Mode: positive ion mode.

{"spectrum": 1, "selected_ion_mz": 437.0917, "z": "1+", "masses": [230.0423,162.0567,208.0601,282.0270,136.0790,300.0362,120.0823,231.0472,209.0639,163.0596], "heights": [1.00,0.66,0.28,0.24,0.12,0.11,0.11,0.09,0.09,0.09], "assignment": ["C10H9NNaO4+","","C10H10NO4+","","","C12H9N2NaO6+•","","","",""]}
-> Ion formula C20H18N2NaO8+; adduct and structure open. Confidence 0.94. It comes off at 169 s.

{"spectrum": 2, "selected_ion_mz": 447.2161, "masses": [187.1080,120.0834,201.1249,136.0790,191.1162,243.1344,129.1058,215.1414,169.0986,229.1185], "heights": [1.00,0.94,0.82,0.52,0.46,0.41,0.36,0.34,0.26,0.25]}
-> No confident match or formula. It comes off at 196 s.

{"spectrum": 3, "selected_ion_mz": 542.2672, "z": "1+", "masses": [265.1527,295.1637,313.1735,279.1685,187.1429,218.1000,279.1340,251.1352,200.0888,184.0600], "heights": [1.00,0.93,0.89,0.76,0.75,0.59,0.51,0.48,0.48,0.39], "assignment": ["","","","","","","C14H19N2O4+","","C4H14N3O6+","C8H10NO4+"]}
-> Ion C25H40N3O10+, likely [M+H]+ of C25H39N3O10; structure open. Likely class: Carboxylic acids and derivatives. Confidence 0.92. It comes off at 203 s.
Chance of each structure for C25H39N3O10 [M+H]+: CC(C)CC(NC(=O)C(NCC(=O)C(O)C(O)C(O)CO)C(C)O)C(=O)NC(Cc1ccccc1)C(=O)O (in silico) 18%; CCC(C)C(NC(=O)C(NCC(=O)C(O)C(O)C(O)CO)C(C)O)C(=O)NC(Cc1ccccc1)C(=O)O (in silico) 3%; not listed 79%

{"spectrum": 4, "selected_ion_mz": 651.3551, "z": "1+", "masses": [359.1944,387.1879,341.1837,369.1778,264.1229,339.1677,311.1735,377.2045,482.2596,282.1324], "heights": [1.00,0.73,0.66,0.53,0.50,0.41,0.41,0.40,0.33,0.32], "assignment": ["C15H27N4O6+","C16H27N4O7+","C15H25N4O5+","","C14H18NO4+","C15H23N4O5+","","C15H29N4O7+","",""]}
-> Ion C32H51N4O10+, likely [M+H]+ of C32H50N4O10; structure open. Confidence 0.94. It comes off at 236 s.
Chance of each structure for C32H50N4O10 [M+H]+: CC(C)CC(NC(=O)C(Cc1ccccc1)NCC(=O)C(O)C(O)C(O)CO)C(=O)NC(CC(C)C)C(=O)N1CCCC1C(=O)O (in silico) 18%; not listed 82%

{"spectrum": 5, "selected_ion_mz": 789.4477, "z": "1+", "masses": [472.2815,298.1769,280.1685,397.2487,120.0825,597.3452,318.1823,185.0970,473.2867,615.3574], "heights": [1.00,0.43,0.33,0.24,0.23,0.23,0.21,0.20,0.19,0.19], "assignment": ["C26H38N3O5+","","","","","","C17H24N3O3+","C13H13O+","",""]}
-> Ion C38H61N8O10+, likely [M+H]+ of C38H60N8O10; structure open. Likely class: Polypeptides. Confidence 0.92. It comes off at 240 s.

{"spectrum": 6, "selected_ion_mz": 489.3050, "z": "1+", "masses": [233.1649,120.0846,261.1595,116.0741,86.1018,234.1680,229.1551,121.0882,262.1633,199.1822], "heights": [1.00,0.64,0.24,0.22,0.16,0.14,0.10,0.09,0.06,0.04], "assignment": ["C14H21N2O+","","C15H21N2O2+","","","","C11H21N2O3+","","",""]}
-> Ion formula C26H41N4O5+; adduct and structure open. Likely class: Polypeptides. Confidence 1.00. It comes off at 243 s.

{"spectrum": 7, "selected_ion_mz": 699.3544, "z": "1+", "masses": [666.3563,215.1393,243.1352,454.1899,416.2532,601.2504,175.1216,303.1773,579.3260,339.1603], "heights": [1.00,0.71,0.54,0.44,0.36,0.30,0.28,0.28,0.28,0.27], "assignment": ["C38H45FN7O3+ loss of FN","C10H19N2O3+","C12H15N6+","C26H24N5O3+","","C31H31F2N8O3+ loss of C7H14","","","","C22H19N4+"]}
-> C38H45F2N8O3+ fits the precursor and fragments; [M+H]+ of C38H44F2N8O3. Structure not assigned. It comes off at 250 s.

{"spectrum": 8, "selected_ion_mz": 785.5868, "z": "1+", "masses": [357.2797,358.2876,339.2516,373.2711,213.1587,303.1587,373.2229,257.2198,472.2871,180.1017], "heights": [1.00,0.23,0.13,0.12,0.10,0.10,0.10,0.09,0.09,0.09], "assignment": ["C24H37O2+","C24H38O2+•","","","","C18H23O4+","C19H33O7+","","",""]}
-> Ion formula C48H81O8+; adduct and structure open. Confidence 0.91. It comes off at 337 s.

{"spectrum": 9, "selected_ion_mz": 391.2806, "z": "1+", "masses": [145.1039,309.2570,199.1485,149.1350,215.1790,201.1641,213.1638,355.2615,133.1035,147.1197], "heights": [1.00,0.70,0.47,0.36,0.35,0.32,0.31,0.30,0.26,0.26], "assignment": ["","C23H33+ loss of CH6O4","C15H19+","","C16H23+","C15H21+","C16H21+","","",""]}
-> 12-Ketolithocholic acid, C24H38O4, [M+H]+, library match (level 2). SMILES CC(CCC(=O)O)C1CCC2C3CCC4CC(O)CCC4(C)C3CC(=O)C12C. Belongs to Lipids and lipid-like molecules / Steroids and steroid derivatives. It comes off at 352 s.

{"spectrum": 10, "selected_ion_mz": 907.5738, "z": "1+", "masses": [454.2910,313.2718,436.2806,455.2938,314.2717,393.2379,437.2832,456.2953,518.3224,216.0602], "heights": [1.00,0.56,0.26,0.21,0.13,0.07,0.05,0.05,0.04,0.03], "assignment": ["","","","","C21H34N2+•","C21H33N2O5+","","","",""]}
-> Ion formula C42H89N2O14P2+; adduct and structure open. Likely class: Glycerophospholipids. Confidence 1.00. It comes off at 392 s.

{"spectrum": 11, "selected_ion_mz": 544.3328, "z": "1+", "masses": [146.9839,184.0747,339.2872,485.2612,104.1099,340.2906,544.3298,486.2680,86.1038,483.2431], "heights": [1.00,0.79,0.61,0.33,0.19,0.14,0.13,0.10,0.07,0.05], "assignment": ["C4H4O4P+","","C19H40NaO3+","","","","","","",""]}
-> Ion C26H52NNaO7P+, likely [M+Na]+ of C26H52NO7P; structure open. Likely class: Glycerophospholipids. Confidence 0.92. It comes off at 399 s.

{"spectrum": 12, "selected_ion_mz": 502.2864, "z": "1+", "masses": [459.2476,339.2845,445.2708,195.0035,460.2484,104.1117,184.0744,340.2903,120.9694,475.2102], "heights": [1.00,0.40,0.37,0.31,0.23,0.22,0.19,0.16,0.15,0.15], "assignment": ["C21H41NaO7P+ loss of C2H5N","","","C3H9NaO6P+","","","","","C2H2O4P+",""]}
-> Ion formula C23H46NNaO7P+; adduct and structure open. Likely class: Glycerophospholipids. Confidence 1.00. It comes off at 402 s.

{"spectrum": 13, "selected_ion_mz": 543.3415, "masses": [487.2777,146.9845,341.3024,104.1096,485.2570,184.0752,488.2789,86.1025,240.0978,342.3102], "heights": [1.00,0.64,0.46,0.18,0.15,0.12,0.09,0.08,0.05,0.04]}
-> Unknown. It comes off at 427 s.

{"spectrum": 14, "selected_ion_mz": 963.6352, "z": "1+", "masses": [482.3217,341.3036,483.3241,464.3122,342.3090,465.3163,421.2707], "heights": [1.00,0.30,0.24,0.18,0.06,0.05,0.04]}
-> Ion formula C46H97N2O14P2+; adduct and structure open. Confidence 0.95. It comes off at 428 s.

{"spectrum": 15, "selected_ion_mz": 593.3294, "z": "1+", "masses": [301.1535,180.1016,302.1560,181.1087,465.2339,466.2315,337.2463,537.2888], "heights": [1.00,0.52,0.21,0.07,0.05,0.04,0.04,0.03], "assignment": ["C14H23NO6+•","C10H14NO2+","","C8H13N4O+","","","",""]}
-> Ion C33H45N4O6+, likely [M+H]+ of C33H44N4O6; structure open. Likely class: Tetrapyrroles and derivatives. Confidence 0.96. It comes off at 429 s.
Chance of each structure for C33H44N4O6 [M+H]+: Urobilinogen, CCC1=C(C)C(Cc2[nH]c(Cc3[nH]c(CC4NC(=O)C(C)=C4CC)c(C)c3CCC(=O)O)c(CCC(=O)O)c2C)NC1=O 45%; not listed 55%

{"spectrum": 16, "selected_ion_mz": 804.5455, "z": "1+", "masses": [184.0747,621.4879,804.5377,146.9861,169.0257,745.4753,86.1005,185.0779,479.2576,622.4841], "heights": [1.00,0.16,0.13,0.10,0.08,0.07,0.07,0.06,0.05,0.05], "assignment": ["C5H15NO4P+","","","","C4H10O5P+","","","","C26H40O6P+",""]}
-> Ion C46H79NO8P+, likely [M+H]+ of C46H78NO8P; structure open. Likely class: Glycerophospholipids. Confidence 0.98. It comes off at 505 s.

{"spectrum": 17, "selected_ion_mz": 804.5459, "z": "1+", "masses": [621.4844,184.0748,804.5521,146.9837,745.4781,746.4840,622.4869,599.5023,623.4932,747.4906], "heights": [1.00,0.97,0.87,0.83,0.52,0.32,0.27,0.22,0.18,0.17], "assignment": ["","","precursor","C4H4O4P+","C41H71NaO8P+ loss of C3H9N","","","","",""]}
-> Ion formula C44H80NNaO8P+; adduct and structure open. Likely class: Glycerophospholipids. Confidence 0.98. It comes off at 532 s.

{"spectrum": 18, "selected_ion_mz": 746.5076, "z": "1+", "masses": [184.0743,602.5201,147.1045,361.2760,133.0896,603.5251,321.1685,385.2708,193.0856,213.1070], "heights": [1.00,0.22,0.13,0.10,0.09,0.09,0.08,0.08,0.08,0.07], "assignment": ["C5H15NO4P+","","C10H13N+•","C23H37O3+","","","","C18H42O6P+","C11H13O3+",""]}
-> Precursor ion composition C43H73NO7P+; no structure assigned. It comes off at 559 s.

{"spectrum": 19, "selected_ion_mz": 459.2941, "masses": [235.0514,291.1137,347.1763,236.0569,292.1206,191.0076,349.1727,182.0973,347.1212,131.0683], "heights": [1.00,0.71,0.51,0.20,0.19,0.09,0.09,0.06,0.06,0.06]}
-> Unassigned. It comes off at 580 s.

{"spectrum": 20, "selected_ion_mz": 764.5171, "z": "1+", "masses": [184.0736,623.4987,624.5112,625.5097,762.5951,764.5247,164.0093,626.5161,762.5098,191.1309], "heights": [1.00,0.87,0.40,0.26,0.26,0.22,0.21,0.12,0.10,0.09], "assignment": ["C5H15NO4P+","","C37H71NO4P+","","","precursor","","","",""]}
-> Ion formula C43H75NO8P+; adduct and structure open. Likely class: Glycerophospholipids. Confidence 0.96. It comes off at 583 s.

{"spectrum": 21, "selected_ion_mz": 804.5468, "z": "1+", "masses": [184.0734,621.4813,146.9844,804.5475,745.4743,622.4843,746.4797,599.4954,185.0719,619.4819], "heights": [1.00,0.38,0.26,0.23,0.18,0.18,0.10,0.06,0.05,0.03], "assignment": ["","","C4H4O4P+","precursor","","","","","",""]}
-> Ion formula C44H80NNaO8P+; adduct and structure open. Likely class: Glycerophospholipids. Confidence 0.98. It comes off at 789 s.

{"spectrum": 22, "selected_ion_mz": 814.5322, "z": "1+", "masses": [184.0737,164.0077,814.5362,673.5104,771.4868,674.5233,208.0013,185.0790,811.5784,772.4925], "heights": [1.00,0.46,0.31,0.26,0.20,0.16,0.15,0.14,0.10,0.09], "assignment": ["","C6H5NaO4+•","precursor","","C42H71NNaO8P+•","","","","",""]}
-> Ion formula C45H78NNaO8P+; adduct and structure open. Likely class: Glycerophospholipids. Confidence 0.97. It comes off at 789 s.

{"spectrum": 23, "selected_ion_mz": 792.5466, "z": "1+", "masses": [651.5306,184.0735,652.5377,725.5527,653.5363,164.0087,666.4731,790.4976,341.3042,159.1190], "heights": [1.00,0.84,0.49,0.33,0.19,0.18,0.16,0.14,0.13,0.12], "assignment": ["","C5H15NO4P+","","","","","","","",""]}
-> Ion formula C45H79NO8P+; adduct and structure open. Likely class: Glycerophospholipids. Confidence 0.98. It comes off at 789 s.

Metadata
Source: Mus musculus
MS platform: maXis 4G
Treatment: PLT bile acid gavage
Material: caecum
Extract: methanol-water (7:3)
Dataset: Bile acids gavage experiment
Keywords: bile acids, mice
